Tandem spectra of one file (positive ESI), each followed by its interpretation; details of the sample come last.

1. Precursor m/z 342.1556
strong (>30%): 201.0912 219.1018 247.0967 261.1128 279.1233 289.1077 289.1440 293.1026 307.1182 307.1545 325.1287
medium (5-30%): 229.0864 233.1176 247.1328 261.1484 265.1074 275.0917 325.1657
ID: C16H24NO7+; most likely C16H20O7 as [M+NH4]+. No structure assigned. Confidence 0.95. tR 217 s.
Peak assignments: 325.1287: C16H21O7+ loss of NH3; 307.1182: C16H19O6+ loss of H2O + NH3; 293.1026: C15H17O6+ loss of CH7NO; 289.1077: C16H17O5+ loss of 2 H2O + NH3; 279.1233: C15H19O5+ loss of CH5NO2; 275.0917: C15H15O5+ loss of CH9NO2; 265.1074: C14H17O5+ loss of C2H7NO2; 261.1128: C15H17O4+ loss of CH7NO3; 247.1328: C15H19O3+ loss of CH5NO4; 247.0967: C14H15O4+ loss of C2H9NO3; 233.1176: C14H17O3+; 229.0864: C14H13O3+; 219.1018: C13H15O3+; 201.0912: C13H13O2+

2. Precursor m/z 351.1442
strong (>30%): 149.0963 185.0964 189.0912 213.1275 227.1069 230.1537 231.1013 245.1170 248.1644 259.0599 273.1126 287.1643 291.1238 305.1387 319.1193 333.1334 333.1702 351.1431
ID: Ion formula C18H23O7+; adduct and structure open. Confidence 0.91. tR 235 s.
Peak assignments: 351.1431: C18H23O7+ (precursor); 333.1334: C18H21O6+ loss of H2O; 319.1193: C17H19O6+ loss of CH4O; 305.1387: C17H21O5+ loss of CH2O2; 291.1238: C16H19O5+ loss of C2H4O2; 273.1126: C16H17O4+ loss of C2H6O3; 245.1170: C15H17O3+; 231.1013: C14H15O3+; 227.1069: C15H15O2+; 213.1275: C15H17O+; 189.0912: C12H13O2+; 185.0964: C13H13O+; 149.0963: C10H13O+

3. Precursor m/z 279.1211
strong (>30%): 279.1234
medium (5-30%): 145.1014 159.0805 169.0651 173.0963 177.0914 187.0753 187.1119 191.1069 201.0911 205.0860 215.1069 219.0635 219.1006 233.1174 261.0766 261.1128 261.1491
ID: Ion formula C15H19O5+; adduct and structure open. Confidence 1.00. tR 217 s.
Peak assignments: 279.1234: C15H19O5+ (precursor); 261.1128: C15H17O4+ loss of H2O; 233.1174: C14H17O3+ loss of CH2O2; 215.1069: C14H15O2+ loss of CH2O2 + H2O; 205.0860: C12H13O3+ loss of C3H6O2; 201.0911: C13H13O2+ loss of C2H6O3; 191.1069: C12H15O2+ loss of C3H4O3; 187.1119: C13H15O+ loss of C2H4O4; 187.0753: C12H11O2+ loss of C3H8O3; 177.0914: C11H13O2+; 173.0963: C12H13O+; 169.0651: C12H9O+; 159.0805: C11H11O+; 145.1014: C11H13+

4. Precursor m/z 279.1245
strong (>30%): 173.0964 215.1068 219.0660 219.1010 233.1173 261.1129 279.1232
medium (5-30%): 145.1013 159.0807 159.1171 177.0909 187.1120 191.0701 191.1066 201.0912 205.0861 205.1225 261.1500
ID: Ion formula C15H19O5+; adduct and structure open. Confidence 1.00. tR 220 s.
Peak assignments: 279.1232: C15H19O5+ (precursor); 261.1129: C15H17O4+ loss of H2O; 233.1173: C14H17O3+ loss of CH2O2; 219.1010: C13H15O3+ loss of C2H4O2; 219.0660: C12H11O4+ loss of C3H8O; 215.1068: C14H15O2+ loss of CH2O2 + H2O; 205.1225: C13H17O2+ loss of C2H2O3; 205.0861: C12H13O3+ loss of C3H6O2; 201.0912: C13H13O2+ loss of C2H6O3; 191.1066: C12H15O2+ loss of C3H4O3; 191.0701: C11H11O3+ loss of C4H8O2; 187.1120: C13H15O+ loss of C2H4O4; 177.0909: C11H13O2+; 173.0964: C12H13O+; 159.1171: C12H15+; 159.0807: C11H11O+; 145.1013: C11H13+

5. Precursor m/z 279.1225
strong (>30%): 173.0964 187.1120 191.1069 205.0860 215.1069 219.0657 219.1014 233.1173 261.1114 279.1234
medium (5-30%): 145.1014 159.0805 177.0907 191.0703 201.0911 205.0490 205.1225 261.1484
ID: Ion formula C15H19O5+; adduct and structure open. Confidence 1.00. tR 223 s.
Peak assignments: 279.1234: C15H19O5+ (precursor); 261.1114: C15H17O4+ loss of H2O; 233.1173: C14H17O3+ loss of CH2O2; 219.1014: C13H15O3+ loss of C2H4O2; 219.0657: C12H11O4+ loss of C3H8O; 215.1069: C14H15O2+ loss of CH2O2 + H2O; 205.1225: C13H17O2+ loss of C2H2O3; 205.0860: C12H13O3+ loss of C3H6O2; 205.0490: C11H9O4+ loss of C4H10O; 201.0911: C13H13O2+ loss of C2H6O3; 191.1069: C12H15O2+ loss of C3H4O3; 191.0703: C11H11O3+ loss of C4H8O2; 187.1120: C13H15O+ loss of C2H4O4; 177.0907: C11H13O2+; 173.0964: C12H13O+; 159.0805: C11H11O+; 145.1014: C11H13+

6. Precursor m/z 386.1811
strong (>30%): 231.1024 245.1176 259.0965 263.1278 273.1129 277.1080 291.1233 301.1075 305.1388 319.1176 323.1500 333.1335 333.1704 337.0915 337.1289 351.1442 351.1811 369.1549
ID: C18H28NO8+; most likely C18H24O8 as [M+NH4]+. No structure assigned. Confidence 0.96. tR 230 s.
Peak assignments: 369.1549: C18H25O8+ loss of NH3; 351.1442: C18H23O7+ loss of H2O + NH3; 337.1289: C17H21O7+ loss of CH7NO; 333.1335: C18H21O6+ loss of 2 H2O + NH3; 323.1500: C17H23O6+ loss of CH5NO2; 319.1176: C17H19O6+ loss of CH9NO2; 305.1388: C17H21O5+ loss of CH7NO3; 301.1075: C17H17O5+ loss of CH11NO3; 291.1233: C16H19O5+ loss of C2H9NO3; 277.1080: C15H17O5+; 273.1129: C16H17O4+; 263.1278: C15H19O4+; 259.0965: C15H15O4+; 245.1176: C15H17O3+

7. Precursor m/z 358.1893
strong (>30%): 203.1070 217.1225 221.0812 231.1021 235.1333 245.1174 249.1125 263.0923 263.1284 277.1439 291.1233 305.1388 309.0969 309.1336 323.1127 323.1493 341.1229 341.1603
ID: C17H28NO7+; most likely C17H24O7 as [M+NH4]+. No structure assigned. Class: Prenol lipids. Confidence 0.99. tR 236 s.
Peak assignments: 341.1603: C17H25O7+ loss of NH3; 323.1493: C17H23O6+ loss of H2O + NH3; 309.1336: C16H21O6+ loss of CH7NO; 305.1388: C17H21O5+ loss of 2 H2O + NH3; 291.1233: C16H19O5+ loss of CH9NO2; 277.1439: C16H21O4+ loss of CH7NO3; 263.1284: C15H19O4+ loss of C2H9NO3; 263.0923: C14H15O5+ loss of C3H13NO2; 249.1125: C14H17O4+; 245.1174: C15H17O3+; 235.1333: C14H19O3+; 231.1021: C14H15O3+; 217.1225: C14H17O2+

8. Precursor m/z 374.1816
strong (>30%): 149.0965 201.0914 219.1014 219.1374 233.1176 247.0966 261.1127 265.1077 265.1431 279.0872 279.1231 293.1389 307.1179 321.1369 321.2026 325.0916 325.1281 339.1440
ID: C17H28NO8+; most likely C17H24O8 as [M+NH4]+. No structure assigned. Confidence 0.95. tR 232 s.
Peak assignments: 339.1440: C17H23O7+ loss of H2O + NH3; 325.1281: C16H21O7+ loss of CH7NO; 307.1179: C16H19O6+ loss of CH9NO2; 293.1389: C16H21O5+ loss of CH7NO3; 279.1231: C15H19O5+ loss of C2H9NO3; 279.0872: C14H15O6+ loss of C3H13NO2; 265.1431: C15H21O4+; 265.1077: C14H17O5+; 261.1127: C15H17O4+; 247.0966: C14H15O4+; 233.1176: C14H17O3+; 219.1374: C14H19O2+; 201.0914: C13H13O2+; 149.0965: C10H13O+

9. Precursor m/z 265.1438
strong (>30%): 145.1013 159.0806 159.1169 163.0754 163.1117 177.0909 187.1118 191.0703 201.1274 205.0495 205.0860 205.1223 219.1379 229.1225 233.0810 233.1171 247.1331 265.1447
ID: Ion formula C15H21O4+; adduct and structure open. Confidence 1.00. tR 242 s.
Peak assignments: 265.1447: C15H21O4+ (precursor); 247.1331: C15H19O3+ loss of H2O; 233.1171: C14H17O3+ loss of CH4O; 229.1225: C15H17O2+ loss of 2 H2O; 219.1379: C14H19O2+ loss of CH2O2; 205.1223: C13H17O2+ loss of C2H4O2; 205.0860: C12H13O3+ loss of C3H8O; 201.1274: C14H17O+ loss of CH2O2 + H2O; 191.0703: C11H11O3+ loss of C4H10O; 187.1118: C13H15O+ loss of C2H6O3; 177.0909: C11H13O2+ loss of C4H8O2; 163.1117: C11H15O+; 163.0754: C10H11O2+; 159.1169: C12H15+; 159.0806: C11H11O+; 145.1013: C11H13+

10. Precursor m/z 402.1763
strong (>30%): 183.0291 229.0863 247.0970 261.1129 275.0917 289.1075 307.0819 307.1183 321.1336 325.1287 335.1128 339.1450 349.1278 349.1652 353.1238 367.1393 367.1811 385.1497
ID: C18H28NO9+; most likely C18H24O9 as [M+NH4]+. No structure assigned. Confidence 0.94. tR 221 s.
Peak assignments: 385.1497: C18H25O9+ loss of NH3; 367.1393: C18H23O8+ loss of H2O + NH3; 353.1238: C17H21O8+ loss of CH7NO; 349.1278: C18H21O7+ loss of 2 H2O + NH3; 339.1450: C17H23O7+ loss of CH5NO2; 335.1128: C17H19O7+ loss of CH9NO2; 325.1287: C16H21O7+ loss of C2H7NO2; 321.1336: C17H21O6+ loss of CH7NO3; 307.1183: C16H19O6+ loss of C2H9NO3; 307.0819: C15H15O7+ loss of C3H13NO2; 289.1075: C16H17O5+; 275.0917: C15H15O5+; 261.1129: C15H17O4+; 183.0291: C8H7O5+

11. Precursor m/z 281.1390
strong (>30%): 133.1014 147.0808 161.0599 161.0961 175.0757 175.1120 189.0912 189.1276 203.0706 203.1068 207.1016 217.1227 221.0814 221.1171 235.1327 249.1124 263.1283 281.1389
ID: Ion formula C15H21O5+; adduct and structure open. Confidence 1.00. tR 242 s.
Peak assignments: 281.1389: C15H21O5+ (precursor); 263.1283: C15H19O4+ loss of H2O; 249.1124: C14H17O4+ loss of CH4O; 235.1327: C14H19O3+ loss of CH2O2; 221.1171: C13H17O3+ loss of C2H4O2; 221.0814: C12H13O4+ loss of C3H8O; 217.1227: C14H17O2+ loss of CH2O2 + H2O; 207.1016: C12H15O3+ loss of C3H6O2; 203.1068: C13H15O2+ loss of C2H6O3; 203.0706: C12H11O3+ loss of C3H10O2; 189.1276: C13H17O+ loss of C2H4O4; 189.0912: C12H13O2+ loss of C3H8O3; 175.1120: C12H15O+; 175.0757: C11H11O2+; 161.0961: C11H13O+; 161.0599: C10H9O2+; 147.0808: C10H11O+; 133.1014: C10H13+

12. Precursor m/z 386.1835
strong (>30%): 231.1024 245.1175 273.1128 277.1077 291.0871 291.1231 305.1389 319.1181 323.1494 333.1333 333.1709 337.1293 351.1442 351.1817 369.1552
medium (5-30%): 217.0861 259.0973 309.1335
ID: C18H28NO8+; most likely C18H24O8 as [M+NH4]+. No structure assigned. Confidence 0.97. tR 227 s.
Peak assignments: 369.1552: C18H25O8+ loss of NH3; 351.1442: C18H23O7+ loss of H2O + NH3; 337.1293: C17H21O7+ loss of CH7NO; 333.1333: C18H21O6+ loss of 2 H2O + NH3; 323.1494: C17H23O6+ loss of CH5NO2; 319.1181: C17H19O6+ loss of CH9NO2; 309.1335: C16H21O6+ loss of C2H7NO2; 305.1389: C17H21O5+ loss of CH7NO3; 291.1231: C16H19O5+ loss of C2H9NO3; 291.0871: C15H15O6+ loss of C3H13NO2; 277.1077: C15H17O5+; 273.1128: C16H17O4+; 259.0973: C15H15O4+; 245.1175: C15H17O3+

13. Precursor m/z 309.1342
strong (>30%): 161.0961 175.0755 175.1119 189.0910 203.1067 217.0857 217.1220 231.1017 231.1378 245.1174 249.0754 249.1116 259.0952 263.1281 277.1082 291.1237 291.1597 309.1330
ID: Ion formula C16H21O6+; adduct and structure open. Confidence 1.00. tR 232 s.
Peak assignments: 309.1330: C16H21O6+ (precursor); 291.1237: C16H19O5+ loss of H2O; 277.1082: C15H17O5+ loss of CH4O; 263.1281: C15H19O4+ loss of CH2O2; 249.1116: C14H17O4+ loss of C2H4O2; 249.0754: C13H13O5+ loss of C3H8O; 245.1174: C15H17O3+ loss of CH2O2 + H2O; 231.1378: C15H19O2+ loss of CH2O4; 231.1017: C14H15O3+ loss of C2H6O3; 217.1220: C14H17O2+ loss of C2H4O4; 217.0857: C13H13O3+ loss of C3H8O3; 203.1067: C13H15O2+; 189.0910: C12H13O2+; 175.1119: C12H15O+; 175.0755: C11H11O2+; 161.0961: C11H13O+

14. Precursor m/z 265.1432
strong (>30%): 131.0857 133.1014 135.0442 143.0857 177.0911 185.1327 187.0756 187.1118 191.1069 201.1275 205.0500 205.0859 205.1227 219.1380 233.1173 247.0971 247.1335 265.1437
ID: Ion formula C15H21O4+; adduct and structure open. Confidence 1.00. tR 236 s.
Peak assignments: 265.1437: C15H21O4+ (precursor); 247.1335: C15H19O3+ loss of H2O; 233.1173: C14H17O3+ loss of CH4O; 219.1380: C14H19O2+ loss of CH2O2; 205.1227: C13H17O2+ loss of C2H4O2; 205.0859: C12H13O3+ loss of C3H8O; 201.1275: C14H17O+ loss of CH2O2 + H2O; 191.1069: C12H15O2+ loss of C3H6O2; 187.1118: C13H15O+ loss of C2H6O3; 187.0756: C12H11O2+ loss of C3H10O2; 185.1327: C14H17+ loss of CH4O4; 177.0911: C11H13O2+ loss of C4H8O2; 143.0857: C11H11+; 135.0442: C8H7O2+; 133.1014: C10H13+; 131.0857: C10H11+

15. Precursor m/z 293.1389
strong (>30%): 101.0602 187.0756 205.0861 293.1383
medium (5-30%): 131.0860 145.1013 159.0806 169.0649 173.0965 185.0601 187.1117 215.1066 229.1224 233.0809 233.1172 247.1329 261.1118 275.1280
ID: Ion formula C16H21O5+; adduct and structure open. Confidence 0.99. tR 239 s.
Peak assignments: 293.1383: C16H21O5+ (precursor); 275.1280: C16H19O4+ loss of H2O; 261.1118: C15H17O4+ loss of CH4O; 247.1329: C15H19O3+ loss of CH2O2; 233.1172: C14H17O3+ loss of C2H4O2; 233.0809: C13H13O4+ loss of C3H8O; 229.1224: C15H17O2+ loss of CH2O2 + H2O; 215.1066: C14H15O2+ loss of C2H6O3; 205.0861: C12H13O3+ loss of C4H8O2; 187.1117: C13H15O+; 187.0756: C12H11O2+; 173.0965: C12H13O+; 159.0806: C11H11O+; 145.1013: C11H13+; 131.0860: C10H11+; 101.0602: C5H9O2+

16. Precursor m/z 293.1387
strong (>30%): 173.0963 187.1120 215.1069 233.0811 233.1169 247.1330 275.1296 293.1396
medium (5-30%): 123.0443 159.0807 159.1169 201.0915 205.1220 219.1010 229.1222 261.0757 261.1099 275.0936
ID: Ion formula C16H21O5+; adduct and structure open. Confidence 0.99. tR 233 s.
Peak assignments: 293.1396: C16H21O5+ (precursor); 275.1296: C16H19O4+ loss of H2O; 247.1330: C15H19O3+ loss of CH2O2; 233.1169: C14H17O3+ loss of C2H4O2; 233.0811: C13H13O4+ loss of C3H8O; 229.1222: C15H17O2+ loss of CH2O2 + H2O; 219.1010: C13H15O3+ loss of C3H6O2; 215.1069: C14H15O2+ loss of C2H6O3; 205.1220: C13H17O2+ loss of C3H4O3; 201.0915: C13H13O2+ loss of C3H8O3; 187.1120: C13H15O+; 173.0963: C12H13O+; 159.1169: C12H15+; 159.0807: C11H11O+; 123.0443: C7H7O2+

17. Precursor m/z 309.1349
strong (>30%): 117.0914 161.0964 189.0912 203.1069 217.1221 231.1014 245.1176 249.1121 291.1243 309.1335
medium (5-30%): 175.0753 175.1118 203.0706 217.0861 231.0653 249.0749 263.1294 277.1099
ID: Ion formula C16H21O6+; adduct and structure open. Confidence 0.98. tR 220 s.
Peak assignments: 309.1335: C16H21O6+ (precursor); 291.1243: C16H19O5+ loss of H2O; 263.1294: C15H19O4+ loss of CH2O2; 249.1121: C14H17O4+ loss of C2H4O2; 249.0749: C13H13O5+ loss of C3H8O; 245.1176: C15H17O3+ loss of CH2O2 + H2O; 231.1014: C14H15O3+ loss of C2H6O3; 231.0653: C13H11O4+ loss of C3H10O2; 217.1221: C14H17O2+ loss of C2H4O4; 217.0861: C13H13O3+ loss of C3H8O3; 203.1069: C13H15O2+; 203.0706: C12H11O3+; 189.0912: C12H13O2+; 175.1118: C12H15O+; 175.0753: C11H11O2+; 161.0964: C11H13O+; 117.0914: C6H13O2+

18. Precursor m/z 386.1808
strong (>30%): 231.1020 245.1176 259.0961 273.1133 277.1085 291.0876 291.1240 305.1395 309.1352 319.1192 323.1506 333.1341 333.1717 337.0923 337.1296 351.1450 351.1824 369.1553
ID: C18H28NO8+; most likely C18H24O8 as [M+NH4]+. No structure assigned. Confidence 0.97. tR 237 s.
Peak assignments: 369.1553: C18H25O8+ loss of NH3; 351.1450: C18H23O7+ loss of H2O + NH3; 337.1296: C17H21O7+ loss of CH7NO; 333.1341: C18H21O6+ loss of 2 H2O + NH3; 323.1506: C17H23O6+ loss of CH5NO2; 319.1192: C17H19O6+ loss of CH9NO2; 309.1352: C16H21O6+ loss of C2H7NO2; 305.1395: C17H21O5+ loss of CH7NO3; 291.1240: C16H19O5+ loss of C2H9NO3; 291.0876: C15H15O6+ loss of C3H13NO2; 277.1085: C15H17O5+; 273.1133: C16H17O4+; 259.0961: C15H15O4+; 245.1176: C15H17O3+

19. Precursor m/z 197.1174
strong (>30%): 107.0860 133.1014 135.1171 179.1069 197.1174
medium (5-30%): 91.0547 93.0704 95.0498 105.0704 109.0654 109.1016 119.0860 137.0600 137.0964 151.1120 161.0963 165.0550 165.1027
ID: [M+H]+ of Loliolide (C11H16O3); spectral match. CC1(C)CC(O)CC2(C)OC(=O)C=C12. (Organoheterocyclic compounds > Benzofurans). tR 216 s.
Peak assignments: 197.1174: C11H17O3+ (precursor); 179.1069: C11H15O2+ loss of H2O; 161.0963: C11H13O+ loss of 2 H2O; 151.1120: C10H15O+ loss of CH2O2; 137.0964: C9H13O+ loss of C2H4O2; 137.0600: C8H9O2+ loss of C3H8O; 135.1171: C10H15+ loss of CH2O3; 133.1014: C10H13+ loss of CH2O2 + H2O; 119.0860: C9H11+ loss of C2H6O3; 109.1016: C8H13+ loss of C3H4O3; 109.0654: C7H9O+ loss of C4H8O2; 107.0860: C8H11+ loss of C3H6O3; 105.0704: C8H9+ loss of C3H8O3; 95.0498: C6H7O+; 93.0704: C7H9+; 91.0547: C7H7+

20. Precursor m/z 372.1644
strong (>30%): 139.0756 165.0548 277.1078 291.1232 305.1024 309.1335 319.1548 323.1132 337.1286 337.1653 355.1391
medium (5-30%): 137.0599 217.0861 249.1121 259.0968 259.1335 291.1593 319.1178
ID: C17H26NO8+; most likely C17H22O8 as [M+NH4]+. No structure assigned. Confidence 0.97. tR 223 s.
Peak assignments: 355.1391: C17H23O8+ loss of NH3; 337.1286: C17H21O7+ loss of H2O + NH3; 323.1132: C16H19O7+ loss of CH7NO; 319.1178: C17H19O6+ loss of 2 H2O + NH3; 309.1335: C16H21O6+ loss of CH5NO2; 305.1024: C16H17O6+ loss of CH9NO2; 291.1232: C16H19O5+ loss of CH7NO3; 277.1078: C15H17O5+ loss of C2H9NO3; 259.1335: C16H19O3+; 259.0968: C15H15O4+; 249.1121: C14H17O4+; 165.0548: C9H9O3+; 139.0756: C8H11O2+; 137.0599: C8H9O2+
Structure candidates for C17H22O8 [M+NH4]+, most likely first: 21% COC(=O)C1C2(C)C(=O)OC(O)C2(C)C2(O)CCC3(C)OC(=O)CC132; 79% none of these

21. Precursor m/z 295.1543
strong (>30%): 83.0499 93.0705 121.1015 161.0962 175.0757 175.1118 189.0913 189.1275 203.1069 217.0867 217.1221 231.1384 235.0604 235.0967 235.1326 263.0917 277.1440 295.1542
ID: Tentative composition C16H23O5+. Confidence 0.83. tR 238 s.
Peak assignments: 295.1542: C16H23O5+ (precursor); 277.1440: C16H21O4+ loss of H2O; 235.1326: C14H19O3+ loss of C2H4O2; 235.0967: C13H15O4+ loss of C3H8O; 231.1384: C15H19O2+ loss of CH2O2 + H2O; 217.1221: C14H17O2+ loss of C2H6O3; 217.0867: C13H13O3+ loss of C3H10O2; 203.1069: C13H15O2+ loss of C3H8O3; 189.1275: C13H17O+; 189.0913: C12H13O2+; 175.1118: C12H15O+; 175.0757: C11H11O2+; 161.0962: C11H13O+; 121.1015: C9H13+; 93.0705: C7H9+; 83.0499: C5H7O+

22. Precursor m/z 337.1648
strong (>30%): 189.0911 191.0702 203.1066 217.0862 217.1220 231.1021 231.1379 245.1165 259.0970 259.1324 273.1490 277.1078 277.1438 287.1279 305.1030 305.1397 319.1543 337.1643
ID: Ion formula C18H25O6+; adduct and structure open. Confidence 1.00. tR 241 s.
Peak assignments: 337.1643: C18H25O6+ (precursor); 319.1543: C18H23O5+ loss of H2O; 305.1397: C17H21O5+ loss of CH4O; 287.1279: C17H19O4+ loss of CH6O2; 277.1438: C16H21O4+ loss of C2H4O2; 277.1078: C15H17O5+ loss of C3H8O; 273.1490: C17H21O3+ loss of CH2O2 + H2O; 259.1324: C16H19O3+ loss of C2H6O3; 259.0970: C15H15O4+ loss of C3H10O2; 245.1165: C15H17O3+ loss of C3H8O3; 231.1379: C15H19O2+; 231.1021: C14H15O3+; 217.1220: C14H17O2+; 217.0862: C13H13O3+; 203.1066: C13H15O2+; 191.0702: C11H11O3+; 189.0911: C12H13O2+

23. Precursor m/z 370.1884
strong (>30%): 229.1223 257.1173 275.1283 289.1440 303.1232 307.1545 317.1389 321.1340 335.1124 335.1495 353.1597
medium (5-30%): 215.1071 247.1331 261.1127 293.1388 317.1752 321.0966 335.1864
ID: C18H28NO7+; most likely C18H24O7 as [M+NH4]+. No structure assigned. Confidence 0.94. tR 237 s.
Peak assignments: 353.1597: C18H25O7+ loss of NH3; 335.1495: C18H23O6+ loss of H2O + NH3; 321.1340: C17H21O6+ loss of CH7NO; 317.1389: C18H21O5+ loss of 2 H2O + NH3; 307.1545: C17H23O5+ loss of CH5NO2; 303.1232: C17H19O5+ loss of CH9NO2; 293.1388: C16H21O5+ loss of C2H7NO2; 289.1440: C17H21O4+ loss of CH7NO3; 275.1283: C16H19O4+ loss of C2H9NO3; 261.1127: C15H17O4+; 257.1173: C16H17O3+; 247.1331: C15H19O3+; 229.1223: C15H17O2+

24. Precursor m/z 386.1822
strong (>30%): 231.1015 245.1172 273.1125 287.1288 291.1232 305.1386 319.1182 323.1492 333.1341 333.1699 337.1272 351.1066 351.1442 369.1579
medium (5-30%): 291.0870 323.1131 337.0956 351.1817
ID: C18H28NO8+; most likely C18H24O8 as [M+NH4]+. No structure assigned. Confidence 0.96. tR 218 s.
Peak assignments: 369.1579: C18H25O8+ loss of NH3; 351.1442: C18H23O7+ loss of H2O + NH3; 337.1272: C17H21O7+ loss of CH7NO; 333.1341: C18H21O6+ loss of 2 H2O + NH3; 323.1492: C17H23O6+ loss of CH5NO2; 323.1131: C16H19O7+ loss of C2H9NO; 319.1182: C17H19O6+ loss of CH9NO2; 305.1386: C17H21O5+ loss of CH7NO3; 291.1232: C16H19O5+ loss of C2H9NO3; 291.0870: C15H15O6+ loss of C3H13NO2; 287.1288: C17H19O4+ loss of CH9NO4; 273.1125: C16H17O4+; 245.1172: C15H17O3+

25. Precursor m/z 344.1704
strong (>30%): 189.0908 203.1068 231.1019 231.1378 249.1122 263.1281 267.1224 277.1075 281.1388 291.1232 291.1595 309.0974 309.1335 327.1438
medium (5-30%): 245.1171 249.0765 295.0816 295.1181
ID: C16H26NO7+; most likely C16H22O7 as [M+NH4]+. No structure assigned. Confidence 0.98. tR 216 s.
Peak assignments: 327.1438: C16H23O7+ loss of NH3; 309.1335: C16H21O6+ loss of H2O + NH3; 295.1181: C15H19O6+ loss of CH7NO; 291.1232: C16H19O5+ loss of 2 H2O + NH3; 281.1388: C15H21O5+ loss of CH5NO2; 277.1075: C15H17O5+ loss of CH9NO2; 267.1224: C14H19O5+ loss of C2H7NO2; 263.1281: C15H19O4+ loss of CH7NO3; 249.1122: C14H17O4+ loss of C2H9NO3; 249.0765: C13H13O5+ loss of C3H13NO2; 245.1171: C15H17O3+ loss of CH9NO4; 231.1378: C15H19O2+; 231.1019: C14H15O3+; 203.1068: C13H15O2+; 189.0908: C12H13O2+

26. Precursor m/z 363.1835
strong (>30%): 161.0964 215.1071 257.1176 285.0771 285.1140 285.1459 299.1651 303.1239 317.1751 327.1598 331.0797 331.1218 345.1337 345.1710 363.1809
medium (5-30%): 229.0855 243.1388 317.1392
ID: C20H27O6+; most likely C20H26O6 as [M+H]+. No structure assigned. Confidence 0.90. tR 234 s.
Peak assignments: 363.1809: C20H27O6+ (precursor); 345.1710: C20H25O5+ loss of H2O; 327.1598: C20H23O4+ loss of 2 H2O; 317.1751: C19H25O4+ loss of CH2O2; 317.1392: C18H21O5+ loss of C2H6O; 303.1239: C17H19O5+ loss of C3H8O; 299.1651: C19H23O3+ loss of CH2O2 + H2O; 285.1140: C17H17O4+ loss of C3H10O2; 257.1176: C16H17O3+; 243.1388: C16H19O2+; 229.0855: C14H13O3+; 215.1071: C14H15O2+; 161.0964: C11H13O+

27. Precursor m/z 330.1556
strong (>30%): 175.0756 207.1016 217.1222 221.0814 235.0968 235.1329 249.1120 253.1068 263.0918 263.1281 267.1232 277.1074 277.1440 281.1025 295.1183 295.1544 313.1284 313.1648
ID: C15H24NO7+; most likely C15H20O7 as [M+NH4]+. No structure assigned. Confidence 0.97. tR 225 s.
Peak assignments: 313.1284: C15H21O7+ loss of NH3; 295.1183: C15H19O6+ loss of H2O + NH3; 281.1025: C14H17O6+ loss of CH7NO; 277.1074: C15H17O5+ loss of 2 H2O + NH3; 267.1232: C14H19O5+ loss of CH5NO2; 263.0918: C14H15O5+ loss of CH9NO2; 253.1068: C13H17O5+ loss of C2H7NO2; 249.1120: C14H17O4+ loss of CH7NO3; 235.1329: C14H19O3+ loss of CH5NO4; 235.0968: C13H15O4+ loss of C2H9NO3; 221.0814: C12H13O4+; 217.1222: C14H17O2+; 207.1016: C12H15O3+; 175.0756: C11H11O2+

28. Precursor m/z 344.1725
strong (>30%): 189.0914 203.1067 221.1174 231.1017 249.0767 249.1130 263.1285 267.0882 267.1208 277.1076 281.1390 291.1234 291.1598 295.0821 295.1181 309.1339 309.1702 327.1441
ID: C16H26NO7+; most likely C16H22O7 as [M+NH4]+. No structure assigned. Confidence 0.97. tR 227 s.
Peak assignments: 327.1441: C16H23O7+ loss of NH3; 309.1339: C16H21O6+ loss of H2O + NH3; 295.1181: C15H19O6+ loss of CH7NO; 291.1234: C16H19O5+ loss of 2 H2O + NH3; 281.1390: C15H21O5+ loss of CH5NO2; 277.1076: C15H17O5+ loss of CH9NO2; 267.0882: C13H15O6+ loss of C3H11NO; 263.1285: C15H19O4+ loss of CH7NO3; 249.1130: C14H17O4+ loss of C2H9NO3; 249.0767: C13H13O5+ loss of C3H13NO2; 231.1017: C14H15O3+; 221.1174: C13H17O3+; 203.1067: C13H15O2+; 189.0914: C12H13O2+

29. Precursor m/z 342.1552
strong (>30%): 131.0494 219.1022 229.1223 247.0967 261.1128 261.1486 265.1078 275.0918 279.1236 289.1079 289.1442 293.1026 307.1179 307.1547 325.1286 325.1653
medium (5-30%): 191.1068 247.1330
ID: C16H24NO7+; most likely C16H20O7 as [M+NH4]+. No structure assigned. Confidence 0.94. tR 223 s.
Peak assignments: 325.1286: C16H21O7+ loss of NH3; 307.1179: C16H19O6+ loss of H2O + NH3; 293.1026: C15H17O6+ loss of CH7NO; 289.1079: C16H17O5+ loss of 2 H2O + NH3; 279.1236: C15H19O5+ loss of CH5NO2; 275.0918: C15H15O5+ loss of CH9NO2; 265.1078: C14H17O5+ loss of C2H7NO2; 261.1128: C15H17O4+ loss of CH7NO3; 247.1330: C15H19O3+ loss of CH5NO4; 247.0967: C14H15O4+ loss of C2H9NO3; 229.1223: C15H17O2+; 219.1022: C13H15O3+; 191.1068: C12H15O2+; 131.0494: C9H7O+

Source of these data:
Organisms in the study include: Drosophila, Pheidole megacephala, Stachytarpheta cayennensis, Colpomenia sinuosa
MS platform: Q Exactive
This injection: method: C18 reverse phase, positive mode, Q Exactive; extract: methanol (100%); material: seawater dissolved organic matter; latitude and longitude as deposited: 21.62 N, 158.02 W
Title: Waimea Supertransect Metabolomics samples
